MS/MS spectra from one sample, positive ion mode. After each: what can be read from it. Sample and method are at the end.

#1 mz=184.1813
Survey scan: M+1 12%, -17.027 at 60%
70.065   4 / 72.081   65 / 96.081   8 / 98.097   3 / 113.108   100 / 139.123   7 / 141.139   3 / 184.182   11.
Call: Composition C10H22N3+; not identified further. It comes off at 8.1 min. Energy setting: 30.
Peaks:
72.081 C4H10N+
96.081 C6H10N+ (loss of C4H12N2)
113.108 C6H13N2+ (loss of C4H9N)
139.123 C8H15N2+ (loss of C2H7N)
184.182 precursor

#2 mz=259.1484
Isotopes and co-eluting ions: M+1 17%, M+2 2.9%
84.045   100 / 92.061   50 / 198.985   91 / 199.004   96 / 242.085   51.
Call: No annotation. It comes off at 8.2 min. Energy setting: 30.

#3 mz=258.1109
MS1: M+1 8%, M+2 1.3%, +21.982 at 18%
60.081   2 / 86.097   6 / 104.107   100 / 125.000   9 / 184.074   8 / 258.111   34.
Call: [M]+ of Glycero-3-phosphocholine (C8H21NO6P); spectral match. C(COP(=O)(O)OCC(O)CO)[N+](C)(C)C. It comes off at 8.7 min. Energy setting: 30.
Peaks:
60.081 C3H10N+
86.097 C5H12N+
104.107 C5H14NO+
125.000 C2H6O4P+
184.074 C5H15NO4P+ (loss of C3H6O2)
258.111 precursor

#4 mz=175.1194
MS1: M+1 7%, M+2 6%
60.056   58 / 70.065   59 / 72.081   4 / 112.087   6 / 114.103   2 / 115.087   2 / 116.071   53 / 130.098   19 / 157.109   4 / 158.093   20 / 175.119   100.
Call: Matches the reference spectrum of Arginine. Formula C6H14N4O2, ion [M+H]+, structure N=C(N)NCCCC(N)C(=O)O. Belongs to Carboxylic acids and derivatives. It comes off at 9.7 min. Energy setting: 30.
Peaks:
70.065 C4H8N+
72.081 C4H10N+
112.087 C5H10N3+ (loss of CH5NO2)
114.103 C5H12N3+ (loss of CH3NO2)
115.087 C5H11N2O+ (loss of CH4N2O)
116.071 C5H10NO2+ (*CCCC(N)C(=O)O)
130.098 C5H12N3O+ (loss of CH3NO)
157.109 C6H13N4O+ (loss of H2O)
158.093 C6H12N3O2+ (loss of NH3)
175.119 precursor

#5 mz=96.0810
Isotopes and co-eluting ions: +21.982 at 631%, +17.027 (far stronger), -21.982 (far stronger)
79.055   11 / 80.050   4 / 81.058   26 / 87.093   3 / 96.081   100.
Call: Ion C6H10N+, likely [M+H]+ of C6H9N; structure open. It comes off at 10.1 min. Energy setting: 30.
Ranked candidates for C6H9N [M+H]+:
47% 2,5-Dimethyl-1H-pyrrole, Cc1ccc(C)[nH]1
6% 2,4-dimethyl-1H-pyrrole, Cc1c[nH]c(C)c1
5% 2,3-dimethyl-1H-pyrrole, Cc1cc[nH]c1C
3% 3,4-dimethyl-1H-pyrrole, Cc1c[nH]cc1C
39% other
Peaks:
79.055 C6H7+ (loss of NH3)
80.050 C5H6N+ (loss of CH4)
96.081 precursor

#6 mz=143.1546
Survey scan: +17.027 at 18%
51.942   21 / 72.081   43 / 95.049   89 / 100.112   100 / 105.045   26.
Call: Composition C8H19N2+; not identified further. It comes off at 10.2 min. Energy setting: 30.
Peaks:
72.081 C4H10N+ (loss of C4H9N)
100.112 C6H14N+ (loss of C2H5N)

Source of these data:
Organism or sample type: Homo sapiens
MS platform: Thermo Q Exactive Plus Orbitrap
Study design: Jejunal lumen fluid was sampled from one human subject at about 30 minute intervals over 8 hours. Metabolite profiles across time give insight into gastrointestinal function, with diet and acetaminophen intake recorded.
Method: HILIC, positive mode
Time: time point 12
Material: jejunum lumen supernatant
This injection: factor: Time point 12
Study: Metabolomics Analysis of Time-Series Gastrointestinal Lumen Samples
